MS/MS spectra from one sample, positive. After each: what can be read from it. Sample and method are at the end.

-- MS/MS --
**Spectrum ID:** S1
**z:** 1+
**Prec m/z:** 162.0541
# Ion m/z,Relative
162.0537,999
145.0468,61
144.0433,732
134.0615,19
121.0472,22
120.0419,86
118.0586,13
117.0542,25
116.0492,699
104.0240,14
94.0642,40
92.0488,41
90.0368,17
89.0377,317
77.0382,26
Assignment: Ion C9H8NO2+, likely [M+H]+ of C9H7NO2; structure open. Class: Quinolines and derivatives. Confidence 1.00. Elutes at 3.0 min.
Annotated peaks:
  162.0537 precursor
  144.0433 C9H6NO+ (H2O lost)
  116.0492 C8H6N+ (CH2O2 lost)
  92.0488 C6H6N+ (C3H2O2 lost)
  89.0377 C7H5+ (C2H3NO2 lost)

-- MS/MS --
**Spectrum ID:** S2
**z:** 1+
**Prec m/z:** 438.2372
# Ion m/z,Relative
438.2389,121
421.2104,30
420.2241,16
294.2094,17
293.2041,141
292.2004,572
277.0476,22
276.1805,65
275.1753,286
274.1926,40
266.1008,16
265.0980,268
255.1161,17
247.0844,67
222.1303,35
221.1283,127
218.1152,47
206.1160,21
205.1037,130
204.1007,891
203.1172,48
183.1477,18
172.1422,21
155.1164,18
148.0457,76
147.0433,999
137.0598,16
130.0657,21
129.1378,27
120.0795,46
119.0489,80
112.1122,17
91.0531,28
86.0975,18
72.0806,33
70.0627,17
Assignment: Formula C25H31N3O4, ion [M+H]+. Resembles Dicoumaroyl Spermidine (O=C(C=Cc1ccc(O)cc1)NCCCCNCCCNC(=O)C=Cc1ccc(O)cc1) but not peak for peak; possibly an isomer. Belongs to Benzenoids > Benzene and substituted derivatives. Elutes at 3.2 min.
Annotated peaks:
  438.2389 precursor
  421.2104 C25H29N2O4+ (NH3 lost)
  420.2241 C25H30N3O3+ (H2O lost)
  292.2004 C16H26N3O2+
  275.1753 C16H23N2O2+
  221.1283 C12H17N2O2+
  204.1007 C12H14NO2+
  203.1172 C12H15N2O+
  147.0433 C9H7O2+
  129.1378 C7H17N2+
  119.0489 C8H7O+
  72.0806 C4H10N+

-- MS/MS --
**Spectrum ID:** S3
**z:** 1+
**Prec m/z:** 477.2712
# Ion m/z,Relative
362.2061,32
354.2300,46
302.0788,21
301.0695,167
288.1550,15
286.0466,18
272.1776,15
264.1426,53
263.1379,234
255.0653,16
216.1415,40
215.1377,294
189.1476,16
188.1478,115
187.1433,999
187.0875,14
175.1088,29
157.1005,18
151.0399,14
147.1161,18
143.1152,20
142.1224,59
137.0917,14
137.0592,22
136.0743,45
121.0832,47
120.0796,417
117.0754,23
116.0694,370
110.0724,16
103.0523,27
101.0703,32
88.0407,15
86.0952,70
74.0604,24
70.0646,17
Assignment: Ion C24H37N4O6+, likely [M+H]+ of C24H36N4O6; structure open. Class: Polypeptides. Confidence 0.96. Elutes at 3.4 min.
Annotated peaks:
  263.1379 C14H19N2O3+
  215.1377 C10H19N2O3+
  187.1433 C9H19N2O2+
  142.1224 C8H16NO+
  136.0743 C8H10NO+
  120.0796 C8H10N+
  116.0694 C5H10NO2+
  86.0952 C5H12N+
Structure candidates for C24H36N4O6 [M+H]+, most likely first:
  CCC(C)C(NC(=O)C(N)C(C)O)C(=O)NC(Cc1ccccc1)C(=O)N1CCCC1C(=O)O (in silico): 13%
  CC(C)CC(NC(=O)C(N)C(C)O)C(=O)NC(Cc1ccccc1)C(=O)N1CCCC1C(=O)O (in silico): 8%
  something else: 79%

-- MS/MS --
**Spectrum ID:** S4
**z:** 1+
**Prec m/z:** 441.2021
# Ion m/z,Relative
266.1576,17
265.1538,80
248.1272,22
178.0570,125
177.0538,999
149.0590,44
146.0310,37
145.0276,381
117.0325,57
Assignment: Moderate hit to Diferuloyl putrescine, C(=O)(C=Cc1ccc(O)c(OC)c1)NCCCCNC(=O)C=Cc1ccc(O)c(OC)c1; C24H28N2O6 as [M+H]+. The formula is firmer than the structure. Belongs to Phenols. Elutes at 4.1 min.
Annotated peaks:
  265.1538 C14H21N2O3+
  248.1272 C14H18NO3+
  177.0538 C10H9O3+
  149.0590 C9H9O2+
  145.0276 C9H5O2+
  117.0325 C8H5O+

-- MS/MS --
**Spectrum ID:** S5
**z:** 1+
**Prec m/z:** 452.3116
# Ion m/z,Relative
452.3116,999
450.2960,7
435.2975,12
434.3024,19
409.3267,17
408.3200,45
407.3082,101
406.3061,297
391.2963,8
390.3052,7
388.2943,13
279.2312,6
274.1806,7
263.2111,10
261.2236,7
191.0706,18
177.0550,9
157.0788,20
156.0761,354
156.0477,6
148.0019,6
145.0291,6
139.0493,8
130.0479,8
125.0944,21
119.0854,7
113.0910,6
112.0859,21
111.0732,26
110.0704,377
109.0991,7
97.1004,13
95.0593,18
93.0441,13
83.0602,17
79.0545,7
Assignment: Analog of FA 18:2 amide of histidine; mass difference +34.0055, +H2O2. Formula C24H41N3O5, [M+H]+. Likely change: two hydroxyls across a double bond. The link is tentative. Elutes at 4.4 min.
Annotated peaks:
  452.3116 precursor
  406.3061 C23H40N3O3+ (CH2O2 lost)
  156.0761 C6H10N3O2+
  119.0854 C9H11+
  112.0859 C5H10N3+
  110.0704 C5H8N3+
  95.0593 C5H7N2+
  93.0441 C5H5N2+
  83.0602 C4H7N2+

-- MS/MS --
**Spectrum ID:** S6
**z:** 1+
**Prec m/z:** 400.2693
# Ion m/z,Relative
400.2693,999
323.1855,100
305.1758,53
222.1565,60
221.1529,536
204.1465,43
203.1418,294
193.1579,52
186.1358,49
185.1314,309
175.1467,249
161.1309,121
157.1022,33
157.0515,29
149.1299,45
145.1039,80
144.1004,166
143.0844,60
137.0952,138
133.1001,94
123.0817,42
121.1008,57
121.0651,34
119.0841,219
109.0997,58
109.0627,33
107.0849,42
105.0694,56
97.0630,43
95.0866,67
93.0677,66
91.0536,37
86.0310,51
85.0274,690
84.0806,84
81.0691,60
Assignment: Level 3: CAR 14:2;O2 | C21H37NO6 | [M+H]+. Elutes at 4.4 min.
Annotated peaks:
  400.2693 precursor
  221.1529 C14H21O2+
  203.1418 C14H19O+
  193.1579 C13H21O+
  185.1314 C14H17+
  175.1467 C13H19+
  161.1309 C12H17+
  144.1004 C7H14NO2+
  143.0844 C11H11+
  137.0952 C9H13O+
  133.1001 C10H13+
  121.1008 C9H13+
  119.0841 C9H11+
  109.0997 C8H13+
  107.0849 C8H11+
  105.0694 C8H9+
  91.0536 C7H7+
  85.0274 C4H5O2+
  84.0806 C5H10N+
  81.0691 C6H9+

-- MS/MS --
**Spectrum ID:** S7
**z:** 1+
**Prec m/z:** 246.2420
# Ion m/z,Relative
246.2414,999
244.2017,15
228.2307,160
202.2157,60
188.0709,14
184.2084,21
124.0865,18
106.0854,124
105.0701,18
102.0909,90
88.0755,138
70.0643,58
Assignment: The ion is C14H32NO2+. Confidence 1.00. Elutes at 4.5 min.
Annotated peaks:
  246.2414 precursor
  228.2307 C14H30NO+ (H2O lost)
  202.2157 C12H28NO+ (C2H4O lost)

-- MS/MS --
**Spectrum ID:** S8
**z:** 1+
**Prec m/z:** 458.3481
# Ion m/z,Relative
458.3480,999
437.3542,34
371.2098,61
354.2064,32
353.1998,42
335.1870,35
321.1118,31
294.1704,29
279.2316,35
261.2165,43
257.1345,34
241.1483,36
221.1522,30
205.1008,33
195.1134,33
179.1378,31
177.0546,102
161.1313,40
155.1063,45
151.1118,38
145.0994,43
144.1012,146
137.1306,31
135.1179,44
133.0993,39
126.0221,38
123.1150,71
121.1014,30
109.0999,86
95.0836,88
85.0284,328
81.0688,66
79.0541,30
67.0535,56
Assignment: acylcarnitine; CAR 18:1;O2; C25H47NO6; [M+H]+. Only the carbons, unsaturation and extra oxygens of the chain are known. Elutes at 4.7 min.
Annotated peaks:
  458.3480 precursor
  279.2316 C18H31O2+
  221.1522 C14H21O2+
  205.1008 C16H13+
  177.0546 C10H9O3+
  161.1313 C12H17+
  155.1063 C9H15O2+
  151.1118 C10H15O+
  145.0994 C11H13+
  144.1012 C7H14NO2+
  121.1014 C9H13+
  109.0999 C8H13+
  85.0284 C4H5O2+
  81.0688 C6H9+
  79.0541 C6H7+
  67.0535 C5H7+

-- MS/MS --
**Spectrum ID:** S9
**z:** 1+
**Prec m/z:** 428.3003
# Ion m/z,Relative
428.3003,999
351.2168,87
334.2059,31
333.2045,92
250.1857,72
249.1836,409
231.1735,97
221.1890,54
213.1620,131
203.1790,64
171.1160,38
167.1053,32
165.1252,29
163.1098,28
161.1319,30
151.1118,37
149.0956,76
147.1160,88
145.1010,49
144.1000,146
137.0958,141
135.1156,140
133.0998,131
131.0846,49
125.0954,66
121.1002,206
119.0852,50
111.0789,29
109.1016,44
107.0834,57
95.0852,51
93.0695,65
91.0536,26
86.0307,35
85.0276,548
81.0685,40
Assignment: Fragments are those of a acylcarnitine. Mass fits CAR 16:2;O2, C23H41NO6, as [M+H]+. Elutes at 4.9 min.
Annotated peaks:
  428.3003 precursor
  333.2045 C20H29O4+ (C3H13NO2 lost)
  249.1836 C16H25O2+
  231.1735 C16H23O+
  221.1890 C15H25O+
  213.1620 C16H21+
  203.1790 C15H23+
  171.1160 C13H15+
  167.1053 C10H15O2+
  163.1098 C11H15O+
  161.1319 C12H17+
  151.1118 C10H15O+
  149.0956 C10H13O+
  147.1160 C11H15+
  137.0958 C9H13O+
  135.1156 C10H15+
  133.0998 C10H13+
  131.0846 C10H11+
  125.0954 C8H13O+
  121.1002 C9H13+
  119.0852 C9H11+
  111.0789 C7H11O+
  95.0852 C7H11+
  93.0695 C7H9+
  91.0536 C7H7+
  85.0276 C4H5O2+
  81.0685 C6H9+

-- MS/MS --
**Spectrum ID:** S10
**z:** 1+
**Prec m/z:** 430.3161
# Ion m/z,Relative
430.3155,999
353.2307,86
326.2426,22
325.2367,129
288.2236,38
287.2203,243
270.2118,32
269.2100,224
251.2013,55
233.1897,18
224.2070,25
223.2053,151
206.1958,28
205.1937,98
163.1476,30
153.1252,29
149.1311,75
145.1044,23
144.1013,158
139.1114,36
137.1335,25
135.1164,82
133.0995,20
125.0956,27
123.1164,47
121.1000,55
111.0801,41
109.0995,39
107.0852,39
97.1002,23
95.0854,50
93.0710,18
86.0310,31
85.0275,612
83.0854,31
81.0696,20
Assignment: Level 3: CAR 16:1;O2 | C23H43NO6 | [M+H]+. Only the carbons, unsaturation and extra oxygens of the chain are known. Elutes at 5.1 min.
Annotated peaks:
  430.3155 precursor
  353.2307 C20H33O5+ (C3H11NO lost)
  325.2367 C19H33O4+
  287.2203 C16H31O4+
  269.2100 C16H29O3+
  223.2053 C15H27O+
  205.1937 C15H25+
  163.1476 C12H19+
  149.1311 C11H17+
  144.1013 C7H14NO2+
  139.1114 C9H15O+
  135.1164 C10H15+
  125.0956 C8H13O+
  123.1164 C9H15+
  121.1000 C9H13+
  111.0801 C7H11O+
  107.0852 C8H11+
  95.0854 C7H11+
  85.0275 C4H5O2+
  83.0854 C6H11+

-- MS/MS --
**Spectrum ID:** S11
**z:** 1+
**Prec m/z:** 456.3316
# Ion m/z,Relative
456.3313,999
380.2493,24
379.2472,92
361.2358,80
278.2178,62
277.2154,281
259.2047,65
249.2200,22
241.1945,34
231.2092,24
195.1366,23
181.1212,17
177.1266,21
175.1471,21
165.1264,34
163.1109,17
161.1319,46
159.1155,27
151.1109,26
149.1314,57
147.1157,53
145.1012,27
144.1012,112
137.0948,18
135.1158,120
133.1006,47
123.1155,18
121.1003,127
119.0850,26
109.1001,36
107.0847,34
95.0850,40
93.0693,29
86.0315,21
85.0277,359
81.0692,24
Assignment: CAR 18:2;O2, C25H45NO6, [M+H]+; acylcarnitine by its class-specific fragments. Elutes at 5.4 min.
Annotated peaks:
  456.3313 precursor
  379.2472 C22H35O5+ (C3H11NO lost)
  361.2358 C22H33O4+ (C3H13NO2 lost)
  277.2154 C18H29O2+
  249.2200 C17H29O+
  241.1945 C18H25+
  231.2092 C17H27+
  195.1366 C12H19O2+
  181.1212 C11H17O2+
  177.1266 C12H17O+
  175.1471 C13H19+
  165.1264 C11H17O+
  163.1109 C11H15O+
  161.1319 C12H17+
  159.1155 C12H15+
  151.1109 C10H15O+
  149.1314 C11H17+
  147.1157 C11H15+
  145.1012 C11H13+
  144.1012 C7H14NO2+
  137.0948 C9H13O+
  135.1158 C10H15+
  133.1006 C10H13+
  123.1155 C9H15+
  121.1003 C9H13+
  119.0850 C9H11+
  109.1001 C8H13+
  107.0847 C8H11+
  95.0850 C7H11+
  93.0693 C7H9+
  85.0277 C4H5O2+
  81.0692 C6H9+

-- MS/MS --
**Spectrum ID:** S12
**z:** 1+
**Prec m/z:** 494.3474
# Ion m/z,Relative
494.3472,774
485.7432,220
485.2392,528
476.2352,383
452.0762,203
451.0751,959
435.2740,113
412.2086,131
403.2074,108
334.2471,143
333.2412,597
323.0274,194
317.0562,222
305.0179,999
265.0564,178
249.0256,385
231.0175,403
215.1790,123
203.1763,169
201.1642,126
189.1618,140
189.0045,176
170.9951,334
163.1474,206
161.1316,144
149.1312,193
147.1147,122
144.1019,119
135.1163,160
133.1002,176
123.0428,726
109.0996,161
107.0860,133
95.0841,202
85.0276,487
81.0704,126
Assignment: acylcarnitine; CAR 21:4;O2; C28H47NO6; [M+H]+. Only the carbons, unsaturation and extra oxygens of the chain are known. Elutes at 5.4 min.
Annotated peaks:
  494.3472 precursor
  435.2740 C25H39O6+ (C3H9N lost)
  333.2412 C21H33O3+
  215.1790 C16H23+
  189.1618 C14H21+
  163.1474 C12H19+
  161.1316 C12H17+
  149.1312 C11H17+
  144.1019 C7H14NO2+
  135.1163 C10H15+
  133.1002 C10H13+
  123.0428 C7H7O2+
  109.0996 C8H13+
  95.0841 C7H11+
  85.0276 C4H5O2+

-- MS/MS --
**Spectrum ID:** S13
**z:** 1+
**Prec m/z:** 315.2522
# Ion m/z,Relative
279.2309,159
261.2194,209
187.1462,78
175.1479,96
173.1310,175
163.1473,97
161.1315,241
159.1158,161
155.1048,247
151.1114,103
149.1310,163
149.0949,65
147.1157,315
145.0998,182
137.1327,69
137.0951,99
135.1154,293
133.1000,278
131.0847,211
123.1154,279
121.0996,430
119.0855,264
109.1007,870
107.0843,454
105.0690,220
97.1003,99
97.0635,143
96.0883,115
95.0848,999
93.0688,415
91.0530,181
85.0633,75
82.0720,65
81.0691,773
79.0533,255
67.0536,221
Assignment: Ion C18H35O4+, likely [M+H]+ of C18H34O4; structure open. Confidence 0.86. Elutes at 5.5 min.
Annotated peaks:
  279.2309 C18H31O2+ (2 H2O lost)
  261.2194 C18H29O+ (3 H2O lost)
  173.1310 C13H17+
  163.1473 C12H19+
  161.1315 C12H17+
  159.1158 C12H15+
  155.1048 C9H15O2+
  151.1114 C10H15O+
  149.1310 C11H17+
  149.0949 C10H13O+
  147.1157 C11H15+
  145.0998 C11H13+
  137.1327 C10H17+
  137.0951 C9H13O+
  135.1154 C10H15+
  133.1000 C10H13+
  131.0847 C10H11+
  123.1154 C9H15+
  121.0996 C9H13+
  119.0855 C9H11+
  109.1007 C8H13+
  107.0843 C8H11+
  105.0690 C8H9+
  97.1003 C7H13+
  97.0635 C6H9O+
  95.0848 C7H11+
  93.0688 C7H9+
  91.0530 C7H7+
  85.0633 C5H9O+
  81.0691 C6H9+
  79.0533 C6H7+
  67.0536 C5H7+
Structure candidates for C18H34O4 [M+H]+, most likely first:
  18-hydroxy-(9,10)-epoxy-octadecanoate, O=C(O)CCCCCCCC1OC1CCCCCCCCO: 11%
  something else: 89%

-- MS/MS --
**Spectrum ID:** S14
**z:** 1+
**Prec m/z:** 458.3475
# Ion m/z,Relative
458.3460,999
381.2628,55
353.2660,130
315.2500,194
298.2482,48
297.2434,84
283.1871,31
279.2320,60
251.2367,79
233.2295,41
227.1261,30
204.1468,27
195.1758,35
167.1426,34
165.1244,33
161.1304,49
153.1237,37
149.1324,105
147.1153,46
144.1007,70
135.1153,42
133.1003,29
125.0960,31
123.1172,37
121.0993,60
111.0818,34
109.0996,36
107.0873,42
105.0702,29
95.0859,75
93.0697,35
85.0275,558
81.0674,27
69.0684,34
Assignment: Lipid: CAR 18:1;O2 (C25H47NO6, [M+H]+). Elutes at 5.6 min.
Annotated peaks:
  458.3460 precursor
  381.2628 C22H37O5+ (C3H11NO lost)
  353.2660 C21H37O4+
  315.2500 C18H35O4+
  283.1871 C16H27O4+
  251.2367 C17H31O+
  227.1261 C12H19O4+
  167.1426 C11H19O+
  149.1324 C11H17+
  147.1153 C11H15+
  144.1007 C7H14NO2+
  135.1153 C10H15+
  133.1003 C10H13+
  125.0960 C8H13O+
  109.0996 C8H13+
  105.0702 C8H9+
  95.0859 C7H11+
  93.0697 C7H9+
  85.0275 C4H5O2+

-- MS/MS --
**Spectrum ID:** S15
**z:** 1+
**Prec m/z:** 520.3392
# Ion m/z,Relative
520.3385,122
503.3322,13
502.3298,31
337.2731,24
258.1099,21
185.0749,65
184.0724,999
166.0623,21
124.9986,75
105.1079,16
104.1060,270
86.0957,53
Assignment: Lipid: LPC 18:2 (C26H50NO7P, [M+H]+). Elutes at 6.3 min.
Annotated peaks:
  520.3385 precursor
  184.0724 C5H15NO4P+
  124.9986 C2H6O4P+
  104.1060 C5H14NO+
  86.0957 C5H12N+

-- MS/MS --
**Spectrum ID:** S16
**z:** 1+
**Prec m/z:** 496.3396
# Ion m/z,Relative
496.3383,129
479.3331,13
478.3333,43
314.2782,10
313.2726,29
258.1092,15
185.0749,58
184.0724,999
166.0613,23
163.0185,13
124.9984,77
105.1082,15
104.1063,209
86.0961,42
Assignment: Level 3: LPC 16:0 | C24H50NO7P | [M+H]+. Elutes at 6.5 min.
Annotated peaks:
  496.3383 precursor
  184.0724 C5H15NO4P+
  124.9984 C2H6O4P+
  104.1063 C5H14NO+
  86.0961 C5H12N+

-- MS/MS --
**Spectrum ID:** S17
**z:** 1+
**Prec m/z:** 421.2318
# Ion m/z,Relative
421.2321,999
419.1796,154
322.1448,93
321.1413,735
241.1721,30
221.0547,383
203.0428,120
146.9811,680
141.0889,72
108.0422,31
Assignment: Ion C18H39NaO7P+, likely [M+Na]+ of C18H39O7P; structure open. Class: Organic phosphoric acids and derivatives. Confidence 0.99. Elutes at 6.7 min.
Annotated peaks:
  421.2321 precursor
  321.1413 C12H27NaO6P+
  203.0428 C6H13NaO4P+
  146.9811 C2H5NaO4P+
Structure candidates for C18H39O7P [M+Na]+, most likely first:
  Tri(butoxyethyl)phosphate, CCCCOCCOP(=O)(OCCOCCCC)OCCOCCCC: 17%
  something else: 83%

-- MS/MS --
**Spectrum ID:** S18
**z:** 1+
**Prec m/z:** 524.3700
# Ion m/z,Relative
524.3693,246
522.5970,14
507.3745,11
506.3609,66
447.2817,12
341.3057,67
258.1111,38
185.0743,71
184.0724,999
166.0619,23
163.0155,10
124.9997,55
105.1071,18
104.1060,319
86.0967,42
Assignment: Lipid: LPC 18:0 (C26H54NO7P, [M+H]+). Elutes at 7.2 min.
Annotated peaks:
  524.3693 precursor
  184.0724 C5H15NO4P+
  124.9997 C2H6O4P+
  104.1060 C5H14NO+
  86.0967 C5H12N+

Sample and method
Organism or sample type: Mus musculus
Acquired on: maXis
Study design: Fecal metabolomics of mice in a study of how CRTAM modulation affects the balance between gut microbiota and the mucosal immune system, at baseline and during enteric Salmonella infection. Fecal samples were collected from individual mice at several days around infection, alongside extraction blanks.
Sample metadata: extract: 50% methanol; treatment: Salmonella infection; sex: male; material: feces; health: healthy; method: C18 reverse phase, positive ESI, Bruker maXis Impact; time: day 0
Project: SEED - Mouse Fecal Samples
